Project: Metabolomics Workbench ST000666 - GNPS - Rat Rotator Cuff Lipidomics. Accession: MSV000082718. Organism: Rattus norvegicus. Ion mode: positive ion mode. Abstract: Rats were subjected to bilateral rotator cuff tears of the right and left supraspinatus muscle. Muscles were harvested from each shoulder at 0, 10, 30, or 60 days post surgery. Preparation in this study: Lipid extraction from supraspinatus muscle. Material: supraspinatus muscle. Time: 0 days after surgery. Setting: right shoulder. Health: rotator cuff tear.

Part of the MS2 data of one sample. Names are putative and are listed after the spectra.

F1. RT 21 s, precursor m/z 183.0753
65.0415  4, 67.0566  3, 82.0653  1, 83.0383  1, 92.0503  6 <C6H6N+ (loss of C2H5NO3)>, 94.0657  2, 109.0754  3, 120.0446  2,
123.0539  1, 137.0706  100 <C7H9N2O+ (loss of CH2O2)>, 138.0539  1, 165.0655  80 <C8H9N2O2+ (loss of H2O)>, 166.0678  1, 183.0759  65 <C8H11N2O3+ (precursor)>
F2. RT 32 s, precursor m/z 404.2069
69.0346  3, 83.0499  1, 85.0285  1, 93.0707  3, 105.0700  30 <C8H9+>, 111.0437  1, 121.0645  15 <C8H9O+>, 129.0538  2,
147.0647  5 <C6H11O4+>, 217.0165  1, 263.0909  1, 267.1230  13 <C14H19O5+>, 281.1016  3, 344.2127  4, 369.1668  3, 385.9587  1,
387.1803  100 <C22H27O6+ (loss of NH3)>, 404.2069  14 <C22H30NO6+ (precursor)>
F3. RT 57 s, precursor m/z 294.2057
57.0737  4, 133.1013  2, 137.0592  3, 146.0726  2, 161.0959  42 <C11H13O+>, 165.0544  14 <C9H9O3+>, 175.1116  8 <C12H15O+>, 179.1066  13 <C11H15O2+>,
203.1069  31, 219.1366  2, 221.1178  100 <C13H17O3+ (loss of C4H11N)>, 277.1803  21 <C17H25O3+ (loss of NH3)>, 294.2068  29 <C17H28NO3+ (precursor)>
F4. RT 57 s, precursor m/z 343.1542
105.0339  12 <C7H5O+>, 161.0964  12 <C11H13O+>, 163.0751  100 <C10H11O2+>, 165.0542  5 <C9H9O3+>, 175.1127  3, 179.1071  5 <C11H15O2+>, 203.1072  9 <C13H15O2+>, 221.1174  38 <C13H17O3+>,
255.1151  1, 277.1797  6, 294.2076  9, 343.1559  3 <C20H23O5+ (precursor)>
F5. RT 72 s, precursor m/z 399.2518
55.0579  1, 57.0727  4, 60.0845  1, 83.0867  1, 85.0295  8, 86.0334  1, 101.0967  4 <C6H13O+ from *CCOCCCC>, 143.0096  4 <C2H8O5P+>,
199.0728  32 <C6H16O5P+>, 238.2252  2, 243.0986  2 <C8H20O6P+>, 256.9628  2, 284.1960  1, 299.1302  1, 299.1623  42 <C12H28O6P+ from *OP(=O)(OCCOCCCC)OCCOCCCC>, 338.9728  2,
340.2571  4, 399.2514  100 <C18H40O7P+ (precursor)>
F6. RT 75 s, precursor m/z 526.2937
184.0732  12 <C5H15NO4P+>, 354.2790  2, 385.2749  100 <C25H37O3+>, 478.3217  2, 502.3290  2, 508.2816  1, 520.3400  32, 526.2938  58 <C27H45NO7P+ (precursor)>
F7. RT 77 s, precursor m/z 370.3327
214.1798  22 <C12H24NO2+>, 228.1951  16 <C13H26NO2+>, 229.1818  9, 242.2131  11, 243.1928  13, 252.9873  9, 279.0926  28, 295.0352  23,
317.2866  18, 319.3026  10, 334.3130  13, 335.2964  85 <C22H39O2+ (loss of H2O + NH3)>, 337.1848  10, 337.2275  12, 337.2747  15, 337.3075  26,
352.3213  100 <C22H42NO2+ (loss of H2O)>, 370.3313  62 <C22H44NO3+ (precursor)>
F8. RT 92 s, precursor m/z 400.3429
60.0829  1, 85.0294  11 <C4H5O2+>, 144.1013  2 <C7H14NO2+>, 239.2368  2 <C16H31O+>, 341.2696  11 <C20H37O4+ (loss of C3H9N)>, 400.3432  100 <C23H46NO4+ (precursor)>

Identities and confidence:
F1 (183.0753): C8H11N2O3+; most likely C8H10N2O3 as [M+H]+. No structure assigned.
F2 (404.2069): C22H30NO6+; most likely C22H26O6 as [M+NH4]+. No structure assigned.
Structure candidates for C22H26O6 [M+NH4]+, most likely first: Cc1ccc(C2OC3COC(c4ccc(C)cc4)OC3C(C(O)CO)O2)cc1 (0.47) | Cc1cccc(C2OC3COC(c4cccc(C)c4)OC3C(C(O)CO)O2)c1 (0.06) | Cc1ccccc1C1OC2COC(c3ccccc3C)OC2C(C(O)CO)O1 (0.05) | Cc1ccc(C2OCC(C3OC(c4ccc(C)cc4)OC3C(O)CO)O2)cc1 (0.04) | not listed (0.38)
F3 (294.2057): Composition C17H28NO3+; not identified further. (p = 1.00)
F4 (343.1542): Composition C20H23O5+; not identified further.
F5 (399.2518): [M+H]+, C18H39O7P, CCCCOCCOP(=O)(OCCOCCCC)OCCOCCCC, Tri(butoxyethyl)phosphate [level 2]
F6 (526.2937): Composition C27H45NO7P+; not identified further.
F7 (370.3327): Composition C22H44NO3+; not identified further.
F8 (400.3429): Composition C23H46NO4+; not identified further. Likely class: Fatty Acyls. (p = 1.00)
